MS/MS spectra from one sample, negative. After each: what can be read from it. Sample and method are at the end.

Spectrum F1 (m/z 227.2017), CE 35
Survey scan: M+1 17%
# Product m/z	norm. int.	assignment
51.9306	6
59.0135	100	C2H3O2-
93.0608	7
104.8860	6
128.9419	7
148.9725	13
160.8176	7
166.9832	16
227.2012	65	C14H27O2- (precursor)
Annotation: Ion C14H27O2-, likely [M-H]- of C14H28O2; structure open. Eluted at 1224 s.
Structure candidates for C14H28O2 [M-H]-, most likely first: Dodecyl acetate, CCCCCCCCCCCCOC(C)=O, p=0.11; Myristic acid, CCCCCCCCCCCCCC(=O)O, p=0.10; something else, p=0.79

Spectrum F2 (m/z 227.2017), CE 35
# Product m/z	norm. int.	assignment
59.0135	100	C2H3O2-
84.0339	3
122.9721	3
135.1557	4
148.9727	9
166.9831	27
227.2012	24	C14H27O2- (precursor)
Annotation: Ion C14H27O2-, likely [M-H]- of C14H28O2; structure open. Eluted at 1176 s.
Structure candidates for C14H28O2 [M-H]-, most likely first: Dodecyl acetate, CCCCCCCCCCCCOC(C)=O, p=0.11; Myristic acid, CCCCCCCCCCCCCC(=O)O, p=0.10; something else, p=0.79

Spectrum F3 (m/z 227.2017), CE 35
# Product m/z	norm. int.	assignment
59.0135	100	C2H3O2-
62.9518	4
89.9018	4
113.1151	4
148.9725	9
156.8434	5
166.9836	25
227.2012	38	C14H27O2- (precursor)
Annotation: Ion C14H27O2-, likely [M-H]- of C14H28O2; structure open. Class: Fatty Acyls. Eluted at 1197 s.
Structure candidates for C14H28O2 [M-H]-, most likely first: Dodecyl acetate, CCCCCCCCCCCCOC(C)=O, p=0.11; Myristic acid, CCCCCCCCCCCCCC(=O)O, p=0.10; something else, p=0.79

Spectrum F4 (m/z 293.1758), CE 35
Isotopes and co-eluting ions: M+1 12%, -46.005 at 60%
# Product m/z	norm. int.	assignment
92.9574	21
117.0312	16
137.0313	19
220.1463	37	C14H20O2-•
221.1539	100	C14H21O2-
236.1047	72	C13H16O4-•
269.0984	17
Annotation: Ion formula C17H25O4-; adduct and structure open. Eluted at 1184 s.

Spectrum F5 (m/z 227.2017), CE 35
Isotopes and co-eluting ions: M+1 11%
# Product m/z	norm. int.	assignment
59.0135	100	C2H3O2-
148.0254	6
148.9727	6
163.9003	5
166.9830	19
227.2014	46	C14H27O2- (precursor)
Annotation: Ion C14H27O2-, likely [M-H]- of C14H28O2; structure open. Class: Fatty Acyls. Eluted at 1219 s.
Structure candidates for C14H28O2 [M-H]-, most likely first: Dodecyl acetate, CCCCCCCCCCCCOC(C)=O, p=0.11; Myristic acid, CCCCCCCCCCCCCC(=O)O, p=0.10; something else, p=0.79

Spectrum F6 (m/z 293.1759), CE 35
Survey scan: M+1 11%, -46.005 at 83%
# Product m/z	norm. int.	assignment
53.0540	15
101.8922	19
220.1464	58	C14H20O2-•
221.1541	100	C14H21O2-
236.1052	58	C13H16O4-•
251.0323	18
289.2364	18
Annotation: Ion formula C17H25O4-; adduct and structure open. Eluted at 1191 s.

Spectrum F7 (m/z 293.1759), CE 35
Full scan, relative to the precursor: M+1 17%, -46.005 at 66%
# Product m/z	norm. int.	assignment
50.9931	17
71.0541	16
109.9996	18
129.8254	17
148.0385	20
220.1464	46	C14H20O2-•
221.1544	100	C14H21O2-
227.2093	20
236.1049	79	C13H16O4-•
Annotation: Ion formula C17H25O4-; adduct and structure open. Eluted at 1217 s.

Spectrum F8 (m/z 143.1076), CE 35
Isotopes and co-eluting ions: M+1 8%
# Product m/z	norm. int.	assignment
53.0015	4
59.0135	100	C2H3O2-
68.0765	4
78.8940	4
80.9163	6
89.9600	4
91.9651	4
143.1074	58	C8H15O2- (precursor)
Annotation: Ion C8H15O2-, likely [M-H]- of C8H16O2; structure open. Eluted at 1182 s.
Structure candidates for C8H16O2 [M-H]-, most likely first: Hexyl acetate, CCCCCCOC(C)=O, p=0.15; something else, p=0.85

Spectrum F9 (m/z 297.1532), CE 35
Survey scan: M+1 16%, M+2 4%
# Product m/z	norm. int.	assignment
51.8973	3
59.0134	14	C2H3O2-
176.9607	3
183.0117	49	C8H7O3S-
184.0195	8	C8H8O3S-•
214.9120	3
261.3148	3
297.1525	100	C16H25O3S- (precursor)
Annotation: Ion C16H25O3S-, likely [M-H]- of C16H26O3S; structure open. Class: Benzene and substituted derivatives. Eluted at 1169 s.
Structure candidates for C16H26O3S [M-H]-, most likely first: 4-decan-2-ylbenzenesulfonic acid, CCCCCCCCC(C)c1ccc(S(=O)(=O)O)cc1, p=0.09; 4-decan-3-ylbenzenesulfonic acid, CCCCCCCC(CC)c1ccc(S(=O)(=O)O)cc1, p=0.06; something else, p=0.85

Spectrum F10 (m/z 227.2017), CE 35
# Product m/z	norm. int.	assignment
50.9939	4
59.0135	100	C2H3O2-
65.0729	4
70.8833	4
85.0943	4
102.8538	4
148.0253	5
148.9729	6
166.9835	18
215.0907	4
227.2010	35	C14H27O2- (precursor)
Annotation: Ion C14H27O2-, likely [M-H]- of C14H28O2; structure open. Class: Fatty Acyls. Eluted at 1187 s.
Structure candidates for C14H28O2 [M-H]-, most likely first: Dodecyl acetate, CCCCCCCCCCCCOC(C)=O, p=0.11; Myristic acid, CCCCCCCCCCCCCC(=O)O, p=0.10; something else, p=0.79

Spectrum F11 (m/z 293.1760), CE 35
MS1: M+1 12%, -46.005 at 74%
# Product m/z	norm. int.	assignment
51.0498	16
75.0444	16	C3H7O2-
96.9342	17
124.9828	17
155.9366	17
220.1465	61	C14H20O2-•
221.1543	100	C14H21O2-
236.1052	59	C13H16O4-•
Annotation: Ion formula C17H25O4-; adduct and structure open. Eluted at 1196 s.

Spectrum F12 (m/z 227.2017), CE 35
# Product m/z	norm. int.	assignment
59.0135	100	C2H3O2-
68.0388	3
92.8923	3
107.9894	4
128.1144	3
148.0256	5
148.9727	9
160.9823	4
166.9832	20
193.0749	3
227.2012	26	C14H27O2- (precursor)
Annotation: Ion C14H27O2-, likely [M-H]- of C14H28O2; structure open. Class: Fatty Acyls. Eluted at 1182 s.
Structure candidates for C14H28O2 [M-H]-, most likely first: Dodecyl acetate, CCCCCCCCCCCCOC(C)=O, p=0.11; Myristic acid, CCCCCCCCCCCCCC(=O)O, p=0.10; something else, p=0.79

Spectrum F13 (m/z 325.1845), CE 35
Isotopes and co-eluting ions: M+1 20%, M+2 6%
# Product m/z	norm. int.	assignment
59.0134	16	C2H3O2-
125.9925	5
140.0523	6
183.0120	33	C8H7O3S-
184.0198	10	C8H8O3S-•
298.6805	6
325.1837	100	C18H29O3S- (precursor)
Annotation: Ion C18H29O3S-, likely [M-H]- of C18H30O3S; structure open. Class: Benzene and substituted derivatives. Eluted at 1190 s.
Structure candidates for C18H30O3S [M-H]-, most likely first: 4-dodecan-3-ylbenzenesulfonic acid, CCCCCCCCCC(CC)c1ccc(S(=O)(=O)O)cc1, p=0.17; 4-dodecan-2-ylbenzenesulfonic acid, CCCCCCCCCCC(C)c1ccc(S(=O)(=O)O)cc1, p=0.11; Dodecylbenzenesulfonic acid, CCCCCCCCCCCCc1ccc(S(=O)(=O)O)cc1, p=0.11; 4-dodecan-4-ylbenzenesulfonic acid, CCCCCCCCC(CCC)c1ccc(S(=O)(=O)O)cc1, p=0.04; 4-dodecan-5-ylbenzenesulfonic acid, CCCCCCCC(CCCC)c1ccc(S(=O)(=O)O)cc1, p=0.03; something else, p=0.54

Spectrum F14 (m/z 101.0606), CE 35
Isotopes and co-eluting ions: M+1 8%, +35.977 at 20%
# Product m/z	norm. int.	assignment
52.0106	21
59.0136	100	C2H3O2-
66.9231	17
101.0604	38	C5H9O2- (precursor)
Annotation: Ion formula C5H9O2-; adduct and structure open. Eluted at 1209 s.
Structure candidates for C5H10O2 [M-H]-, most likely first: Propyl acetate, CCCOC(C)=O, p=0.10; Isopropyl acetate, CC(=O)OC(C)C, p=0.10; isovalerate, CC(C)CC(=O)O, p=0.05; pent-4-ene-2,2-diol, C=CCC(C)(O)O, p=0.03; something else, p=0.72

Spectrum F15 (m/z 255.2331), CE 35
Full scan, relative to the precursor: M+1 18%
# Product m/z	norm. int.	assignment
59.0135	25	C2H3O2-
68.0740	1
72.0310	1
78.9670	1
146.0208	1
156.9904	1
163.8846	1
255.2326	100	C16H31O2- (precursor)
Annotation: Ion formula C16H31O2-; adduct and structure open. Eluted at 1172 s.
Structure candidates for C16H32O2 [M-H]-, most likely first: tetradecan-2-yl acetate, CCCCCCCCCCCCC(C)OC(C)=O, p=0.08; Tetradecyl acetate, CCCCCCCCCCCCCCOC(C)=O, p=0.05; tetradecan-6-yl acetate, CCCCCCCCC(CCCCC)OC(C)=O, p=0.04; tetradecan-7-yl acetate, CCCCCCCC(CCCCCC)OC(C)=O, p=0.04; something else, p=0.79

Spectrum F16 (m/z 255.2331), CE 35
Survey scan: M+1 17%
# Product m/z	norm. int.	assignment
59.0135	58	C2H3O2-
68.0541	2
82.0364	2
156.9904	3
182.1128	2
249.9175	2
255.2325	100	C16H31O2- (precursor)
Annotation: Ion formula C16H31O2-; adduct and structure open. Eluted at 1204 s.
Structure candidates for C16H32O2 [M-H]-, most likely first: tetradecan-2-yl acetate, CCCCCCCCCCCCC(C)OC(C)=O, p=0.08; Tetradecyl acetate, CCCCCCCCCCCCCCOC(C)=O, p=0.05; tetradecan-6-yl acetate, CCCCCCCCC(CCCCC)OC(C)=O, p=0.05; tetradecan-7-yl acetate, CCCCCCCC(CCCCCC)OC(C)=O, p=0.04; something else, p=0.78

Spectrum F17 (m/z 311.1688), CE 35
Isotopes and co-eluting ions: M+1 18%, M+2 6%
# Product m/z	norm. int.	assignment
50.9226	2
59.0134	3	C2H3O2-
95.8758	2
119.0061	2
121.0255	2
170.0032	2
183.0117	41	C8H7O3S-
184.0192	8	C8H8O3S-•
266.9929	2
311.1682	100	C17H27O3S- (precursor)
Annotation: Ion C17H27O3S-, likely [M-H]- of C17H28O3S; structure open. Class: Benzene and substituted derivatives. Eluted at 1172 s.
Structure candidates for C17H28O3S [M-H]-, most likely first: 4-undecan-3-ylbenzenesulfonic acid, CCCCCCCCC(CC)c1ccc(S(=O)(=O)O)cc1, p=0.13; 4-undecan-6-ylbenzenesulfonic acid, CCCCCC(CCCCC)c1ccc(S(=O)(=O)O)cc1, p=0.11; C11-LAS, CCCCCCC(CCCC)c1ccc(S(=O)(=O)O)cc1, p=0.07; 4-undecan-2-ylbenzenesulfonic acid, CCCCCCCCCC(C)c1ccc(S(=O)(=O)O)cc1, p=0.07; something else, p=0.62

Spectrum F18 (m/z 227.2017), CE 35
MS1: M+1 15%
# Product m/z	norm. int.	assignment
55.9426	10
59.0135	90	C2H3O2-
60.9629	10
144.9877	9
166.9828	30
187.0705	9
227.2012	100	C14H27O2- (precursor)
Annotation: Ion C14H27O2-, likely [M-H]- of C14H28O2; structure open. Eluted at 1237 s.
Structure candidates for C14H28O2 [M-H]-, most likely first: Dodecyl acetate, CCCCCCCCCCCCOC(C)=O, p=0.13; something else, p=0.87

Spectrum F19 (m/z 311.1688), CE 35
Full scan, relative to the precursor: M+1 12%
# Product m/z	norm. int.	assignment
59.0134	8	C2H3O2-
72.0500	6
110.8985	8
118.0116	6
183.0116	43	C8H7O3S-
184.0197	12	C8H8O3S-•
209.7707	6
311.1682	100	C17H27O3S- (precursor)
Annotation: Ion C17H27O3S-, likely [M-H]- of C17H28O3S; structure open. Class: Benzene and substituted derivatives. Eluted at 1221 s.
Structure candidates for C17H28O3S [M-H]-, most likely first: 4-undecan-3-ylbenzenesulfonic acid, CCCCCCCCC(CC)c1ccc(S(=O)(=O)O)cc1, p=0.13; 4-undecan-6-ylbenzenesulfonic acid, CCCCCC(CCCCC)c1ccc(S(=O)(=O)O)cc1, p=0.11; C11-LAS, CCCCCCC(CCCC)c1ccc(S(=O)(=O)O)cc1, p=0.07; 4-undecan-2-ylbenzenesulfonic acid, CCCCCCCCCC(C)c1ccc(S(=O)(=O)O)cc1, p=0.07; something else, p=0.62

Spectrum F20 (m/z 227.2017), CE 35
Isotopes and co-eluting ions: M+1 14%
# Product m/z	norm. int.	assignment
50.0742	5
59.0135	100	C2H3O2-
117.8405	5
148.0251	5
148.9727	9
166.9833	24
202.1820	6
227.2012	42	C14H27O2- (precursor)
Annotation: Ion C14H27O2-, likely [M-H]- of C14H28O2; structure open. Class: Fatty Acyls. Eluted at 1208 s.
Structure candidates for C14H28O2 [M-H]-, most likely first: Dodecyl acetate, CCCCCCCCCCCCOC(C)=O, p=0.11; Myristic acid, CCCCCCCCCCCCCC(=O)O, p=0.10; something else, p=0.79

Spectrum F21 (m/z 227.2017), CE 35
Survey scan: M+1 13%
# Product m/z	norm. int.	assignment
59.0135	100	C2H3O2-
148.0250	7
148.9726	16
160.8948	5
166.9832	23
227.2011	52	C14H27O2- (precursor)
Annotation: Ion C14H27O2-, likely [M-H]- of C14H28O2; structure open. Class: Fatty Acyls. Eluted at 1203 s.
Structure candidates for C14H28O2 [M-H]-, most likely first: Dodecyl acetate, CCCCCCCCCCCCOC(C)=O, p=0.11; Myristic acid, CCCCCCCCCCCCCC(=O)O, p=0.10; something else, p=0.79

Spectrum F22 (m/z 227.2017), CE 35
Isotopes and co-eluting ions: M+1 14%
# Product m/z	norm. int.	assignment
59.0135	100	C2H3O2-
60.0896	6
80.9415	6
82.0420	6
82.0568	6
100.8964	7
148.9728	13
166.9833	24
195.1370	7
204.0332	7
227.2012	47	C14H27O2- (precursor)
Annotation: Ion C14H27O2-, likely [M-H]- of C14H28O2; structure open. Eluted at 1213 s.
Structure candidates for C14H28O2 [M-H]-, most likely first: Dodecyl acetate, CCCCCCCCCCCCOC(C)=O, p=0.11; Myristic acid, CCCCCCCCCCCCCC(=O)O, p=0.10; something else, p=0.79

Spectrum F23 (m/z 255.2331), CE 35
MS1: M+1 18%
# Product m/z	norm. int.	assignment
59.0135	63	C2H3O2-
105.8600	2
156.9903	3
163.9622	2
193.9804	2
195.9241	2
255.2326	100	C16H31O2- (precursor)
Annotation: Ion formula C16H31O2-; adduct and structure open. Eluted at 1199 s.
Structure candidates for C16H32O2 [M-H]-, most likely first: tetradecan-2-yl acetate, CCCCCCCCCCCCC(C)OC(C)=O, p=0.08; Tetradecyl acetate, CCCCCCCCCCCCCCOC(C)=O, p=0.06; tetradecan-6-yl acetate, CCCCCCCCC(CCCCC)OC(C)=O, p=0.05; tetradecan-7-yl acetate, CCCCCCCC(CCCCCC)OC(C)=O, p=0.04; something else, p=0.77

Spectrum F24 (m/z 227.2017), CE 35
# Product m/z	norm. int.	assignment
59.0135	100	C2H3O2-
75.8874	3
95.9085	4
108.9622	4
125.8500	4
129.1742	4
148.9724	11
166.9833	17
227.2016	41	C14H27O2- (precursor)
Annotation: Ion C14H27O2-, likely [M-H]- of C14H28O2; structure open. Class: Fatty Acyls. Eluted at 1166 s.
Structure candidates for C14H28O2 [M-H]-, most likely first: Dodecyl acetate, CCCCCCCCCCCCOC(C)=O, p=0.11; Myristic acid, CCCCCCCCCCCCCC(=O)O, p=0.10; something else, p=0.79

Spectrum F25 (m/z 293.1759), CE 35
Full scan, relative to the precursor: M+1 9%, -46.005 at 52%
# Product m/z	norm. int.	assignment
53.0735	18
68.0174	21
78.9702	19
96.9594	28
220.1463	77	C14H20O2-•
221.1542	93	C14H21O2-
232.9136	23
236.1047	100	C13H16O4-•
293.1771	31	C17H25O4- (precursor)
Annotation: Ion formula C17H25O4-; adduct and structure open. Eluted at 1179 s.

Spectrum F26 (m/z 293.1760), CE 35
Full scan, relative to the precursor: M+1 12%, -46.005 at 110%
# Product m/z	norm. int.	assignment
55.0516	15
55.9335	15
115.0317	14
189.9862	16
220.1466	32	C14H20O2-•
221.1545	100	C14H21O2-
236.1049	74	C13H16O4-•
293.1780	19	C17H25O4- (precursor)
Annotation: Ion formula C17H25O4-; adduct and structure open. Eluted at 1233 s.

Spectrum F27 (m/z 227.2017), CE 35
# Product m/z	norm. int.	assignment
59.0135	100	C2H3O2-
67.0836	4
72.9558	4
99.9715	4
111.0531	3
148.9726	12
166.9835	24
227.2016	32	C14H27O2- (precursor)
Annotation: Ion C14H27O2-, likely [M-H]- of C14H28O2; structure open. Class: Fatty Acyls. Eluted at 1192 s.
Structure candidates for C14H28O2 [M-H]-, most likely first: Dodecyl acetate, CCCCCCCCCCCCOC(C)=O, p=0.11; Myristic acid, CCCCCCCCCCCCCC(=O)O, p=0.10; something else, p=0.79

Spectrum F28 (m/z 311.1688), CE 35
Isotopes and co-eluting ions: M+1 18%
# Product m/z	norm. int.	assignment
58.9796	6
59.0133	10	C2H3O2-
62.0611	7
96.0940	6
171.0746	7
183.0120	46	C8H7O3S-
184.0193	10	C8H8O3S-•
311.1681	100	C17H27O3S- (precursor)
Annotation: Ion C17H27O3S-, likely [M-H]- of C17H28O3S; structure open. Class: Benzene and substituted derivatives. Eluted at 1183 s.
Structure candidates for C17H28O3S [M-H]-, most likely first: 4-undecan-3-ylbenzenesulfonic acid, CCCCCCCCC(CC)c1ccc(S(=O)(=O)O)cc1, p=0.13; 4-undecan-6-ylbenzenesulfonic acid, CCCCCC(CCCCC)c1ccc(S(=O)(=O)O)cc1, p=0.11; C11-LAS, CCCCCCC(CCCC)c1ccc(S(=O)(=O)O)cc1, p=0.07; 4-undecan-2-ylbenzenesulfonic acid, CCCCCCCCCC(C)c1ccc(S(=O)(=O)O)cc1, p=0.07; something else, p=0.62

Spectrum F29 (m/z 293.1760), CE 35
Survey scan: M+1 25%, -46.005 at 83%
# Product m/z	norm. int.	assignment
67.9612	15
72.8914	19
78.0848	14
95.9260	14
220.1463	41	C14H20O2-•
221.1541	100	C14H21O2-
236.1049	63	C13H16O4-•
256.3161	18
257.3245	17
280.2653	16
290.7217	19
Annotation: Ion formula C17H25O4-; adduct and structure open. Eluted at 1228 s.

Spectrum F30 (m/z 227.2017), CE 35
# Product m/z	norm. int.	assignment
59.0135	100	C2H3O2-
148.9729	9
166.9833	17
178.9302	3
178.9392	3
227.2013	20	C14H27O2- (precursor)
Annotation: Ion C14H27O2-, likely [M-H]- of C14H28O2; structure open. Class: Fatty Acyls. Eluted at 1171 s.
Structure candidates for C14H28O2 [M-H]-, most likely first: Dodecyl acetate, CCCCCCCCCCCCOC(C)=O, p=0.11; Myristic acid, CCCCCCCCCCCCCC(=O)O, p=0.10; something else, p=0.79

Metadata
Organism or sample type: Vibrio cholerae
Instrument: Thermo Fusion Orbitrap
Sample: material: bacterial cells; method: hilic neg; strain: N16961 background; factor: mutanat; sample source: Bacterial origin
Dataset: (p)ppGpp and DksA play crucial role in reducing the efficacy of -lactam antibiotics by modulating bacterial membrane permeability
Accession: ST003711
